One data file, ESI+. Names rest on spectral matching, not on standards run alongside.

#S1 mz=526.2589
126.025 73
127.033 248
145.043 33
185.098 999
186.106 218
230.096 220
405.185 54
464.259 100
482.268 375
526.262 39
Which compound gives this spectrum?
No annotation. Retention time: 3.4 min.

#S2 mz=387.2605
86.097 999 C5H12N+
104.071 117 C4H10NO2+
116.071 93 C5H10NO2+
143.118 292 C7H15N2O+
171.113 337 C8H15N2O2+
171.149 164 C9H19N2O+
175.108 267 C7H15N2O3+
185.165 509 C10H21N2O+
213.160 306 C11H21N2O2+
217.155 248 C10H21N2O3+
Identity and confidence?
Likely formula C18H34N4O5 ([M+H]+, ion C18H35N4O5+). Estimated probability 0.98. Retention time: 3.4 min.

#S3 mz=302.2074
86.097 345 C5H12N+
132.102 73 C6H14NO2+
143.118 999 C7H15N2O+
157.134 250 C8H17N2O+
171.113 288 C8H15N2O2+
185.129 89 C9H17N2O2+
231.171 36
Annotation?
Likely formula C14H27N3O4 ([M+H]+, ion C14H28N3O4+). Estimated probability 1.00. Retention time: 3.4 min.
Ranked candidates for C14H27N3O4 [M+H]+: Ala-Val-Leu, CC(C)CC(NC(=O)C(NC(=O)C(C)N)C(C)C)C(=O)O, p=0.09; Ala-Val-Ile, CCC(C)C(NC(=O)C(NC(=O)C(C)N)C(C)C)C(=O)O, p=0.06; something else, p=0.85

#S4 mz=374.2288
84.045 144 C4H6NO+
86.097 999 C5H12N+
129.102 213 C6H13N2O+
130.106 98
144.066 500 C6H10NO3+
162.076 861 C6H12NO4+
185.165 844 C10H21N2O+
213.160 251 C11H21N2O2+
236.149 158 C10H22NO5+
275.160 178 C12H23N2O5+ loss of C5H9NO
What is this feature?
Likely formula C17H31N3O6 ([M+H]+, ion C17H32N3O6+). Estimated probability 0.97. Retention time: 3.6 min.

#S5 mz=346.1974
86.097 377 C5H12N+
127.087 111 C6H11N2O+
132.102 147 C6H14NO2+
142.086 104 C7H12NO2+
169.097 171 C8H13N2O2+
187.108 999 C8H15N2O3+
201.123 243 C9H17N2O3+
215.103 289 C9H15N2O4+
229.119 95 C10H17N2O4+
247.129 122 C10H19N2O5+ loss of C5H9NO
Annotation?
Likely formula C15H27N3O6 ([M+H]+, ion C15H28N3O6+). Class: Polypeptides. Estimated probability 0.99. Retention time: 3.4 min.
Ranked candidates for C15H27N3O6 [M+H]+: Val-Asp-Ile, CCC(C)C(NC(=O)C(CC(=O)O)NC(=O)C(N)C(C)C)C(=O)O, p=0.06; Asp-Val-Ile, CCC(C)C(NC(=O)C(NC(=O)C(N)CC(=O)O)C(C)C)C(=O)O, p=0.04; Leu-Asp-Val, CC(C)CC(N)C(=O)NC(CC(=O)O)C(=O)NC(C(=O)O)C(C)C, p=0.04; Val-Asp-Leu, CC(C)CC(NC(=O)C(CC(=O)O)NC(=O)C(N)C(C)C)C(=O)O, p=0.03; Asp-Val-Leu, CC(C)CC(NC(=O)C(NC(=O)C(N)CC(=O)O)C(C)C)C(=O)O, p=0.03; something else, p=0.80

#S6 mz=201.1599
86.097 46 C5H12N+
113.108 353 C6H13N2+ loss of C4H8O2
114.092 999 C6H12NO+ loss of C4H9NO
131.118 237 C6H15N2O+ loss of C4H6O
201.160 77 C10H21N2O2+ precursor
Which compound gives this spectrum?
Likely formula C10H20N2O2 ([M+H]+, ion C10H21N2O2+). Estimated probability 0.98. Retention time: 3.6 min.

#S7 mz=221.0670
90.977 131
105.045 86 C6H5N2+
132.056 168 C7H6N3+ loss of C2H3NO3
160.051 480 C8H6N3O+ loss of CH3NO2
165.041 80 C6H5N4O2+ from *c1cnc2[nH]c(=O)[nH]c(=O)c2n1
185.046 45 C9H5N4O+ loss of 2 H2O
186.030 260
203.056 938 C9H7N4O2+ loss of H2O
221.067 999 C9H9N4O3+ precursor
Best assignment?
Putatively 6-propionylpteridine-2,4(1H,3H)-dione (C9H8N4O3, [M+H]+): C(=O)(CC)c1cnc2[nH]c(=O)[nH]c(=O)c2n1. Belongs to Organoheterocyclic compounds > Pteridines and derivatives. Retention time: 3.2 min.

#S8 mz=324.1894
86.097 16
112.037 33 C3H7NNaO2+
140.068 25 C5H11NNaO2+
150.052 20 C6H9NNaO2+
154.084 98 C6H13NNaO2+
211.105 448 C8H16N2NaO3+
225.121 117 C9H18N2NaO3+ loss of C5H9NO
232.928 20
319.154 37
324.189 999 C14H27N3NaO4+ precursor
Annotation?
Likely formula C14H27N3O4 ([M+Na]+, ion C14H27N3NaO4+). Estimated probability 0.97. Retention time: 3.4 min.

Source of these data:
Source given for the study: environmental samples
MS platform: Q Exactive
Preparation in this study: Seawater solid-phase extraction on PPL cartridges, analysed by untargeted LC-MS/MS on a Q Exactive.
Material: coastal sea water DOM
Extract: PPL solid-phase extraction
Data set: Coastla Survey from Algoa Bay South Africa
